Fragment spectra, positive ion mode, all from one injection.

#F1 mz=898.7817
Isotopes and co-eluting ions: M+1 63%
597.4856 ... 86 C39H65O4+
597.5110 ... 30 C36H69O6+
598.4922 ... 55 C39H66O4+•
599.5063 ... 24 C39H67O4+
601.5204 ... 85 C39H69O4+
602.5244 ... 34
603.5356 ... 100 C39H71O4+
604.5367 ... 60
881.7636 ... 33 C57H101O6+ (loss of NH3)
898.7719 ... 43
Identity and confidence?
triacylglycerol; TG 54:5; C57H100O6; [M+NH4]+. Sum composition; the individual chains are not resolved. RT = 8.4 min CE 20.

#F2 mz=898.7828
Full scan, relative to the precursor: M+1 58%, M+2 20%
261.2202 ... 24 C18H29O+
597.4854 ... 100 C39H65O4+
598.4952 ... 32 C39H66O4+•
599.4823 ... 27
601.5136 ... 91
602.5151 ... 34
603.5380 ... 88 C39H71O4+
604.5394 ... 50 C39H72O4+•
881.7583 ... 24 C57H101O6+ (loss of NH3)
898.7789 ... 49 precursor
Annotation?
Composition C57H104NO6+; not identified further. Confidence 0.99. RT = 8.4 min CE 20.

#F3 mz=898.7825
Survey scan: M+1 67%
261.2210 ... 22 C18H29O+
597.4860 ... 76 C39H65O4+
598.4900 ... 28
599.4808 ... 25
599.5024 ... 70 C39H67O4+
601.5175 ... 74 C39H69O4+
603.5310 ... 100 C39H71O4+
604.5358 ... 41
881.7555 ... 25 C57H101O6+ (loss of NH3)
898.7860 ... 53 precursor
What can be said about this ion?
Composition C57H104NO6+; not identified further. Confidence 0.99. RT = 8.4 min CE 20.

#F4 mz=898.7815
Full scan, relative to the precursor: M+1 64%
597.4703 ... 31
597.4939 ... 54
598.4880 ... 38
599.5031 ... 57 C39H67O4+
600.5084 ... 25
601.5137 ... 98
602.5268 ... 30 C39H70O4+•
603.5311 ... 100 C39H71O4+
604.5350 ... 48
898.7870 ... 62 precursor
What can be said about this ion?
Composition C57H104NO6+; not identified further. Class: Glycerolipids. Confidence 0.99. RT = 8.4 min CE 20.

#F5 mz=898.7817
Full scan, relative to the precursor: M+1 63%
261.2208 ... 17 C18H29O+
263.2304 ... 10
597.4843 ... 82 C39H65O4+
598.4912 ... 42
600.5061 ... 11
601.5165 ... 65 C39H69O4+
602.5255 ... 29 C39H70O4+•
603.5322 ... 100 C39H71O4+
604.5363 ... 41
881.7559 ... 31 C57H101O6+ (loss of NH3)
Identity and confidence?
[M+NH4]+ of TG 54:5, C57H100O6 (rule-based lipid annotation). RT = 8.4 min CE 20.

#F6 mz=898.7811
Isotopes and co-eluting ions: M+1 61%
261.2202 ... 24 C18H29O+
597.4890 ... 85 C39H65O4+
598.4849 ... 61 C38H64NO4+
599.4933 ... 26
601.5126 ... 83
602.5175 ... 32
603.5313 ... 100 C39H71O4+
604.5408 ... 60 C39H72O4+•
881.7522 ... 22
898.7902 ... 41 precursor
Identity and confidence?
Composition C57H104NO6+; not identified further. Confidence 0.99. RT = 8.4 min CE 20.

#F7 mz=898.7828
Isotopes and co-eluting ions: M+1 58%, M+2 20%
597.4848 ... 100 C39H65O4+
598.4899 ... 31
599.4959 ... 30
601.5151 ... 75 C39H69O4+
602.5200 ... 34
603.5308 ... 90 C39H71O4+
604.5344 ... 32
881.7620 ... 27 C57H101O6+ (loss of NH3)
882.7579 ... 16 C56H100NO6+ (loss of CH4)
898.7799 ... 68 precursor
Which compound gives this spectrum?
triacylglycerol; TG 54:5; C57H100O6; [M+NH4]+. Only the total of carbons and double bonds is known. RT = 8.4 min CE 20.

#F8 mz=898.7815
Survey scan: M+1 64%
597.4856 ... 75 C39H65O4+
598.4944 ... 32 C39H66O4+•
599.5078 ... 49
601.5211 ... 98 C39H69O4+
602.5160 ... 38 C38H68NO4+
603.5337 ... 100 C39H71O4+
604.5277 ... 47 C38H70NO4+
604.5547 ... 21 C35H74NO6+
881.7416 ... 22
898.7778 ... 74 precursor
Best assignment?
The ion is best explained as C57H104NO6+. RT = 8.4 min CE 20.

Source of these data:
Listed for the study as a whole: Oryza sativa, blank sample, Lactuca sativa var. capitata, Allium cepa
Instrument: Waters Xevo G2 Q-Tof
Sample: tissue: leaf, stem; growth med: soil (promix and vermiculite); organism: Ricinus communis
Data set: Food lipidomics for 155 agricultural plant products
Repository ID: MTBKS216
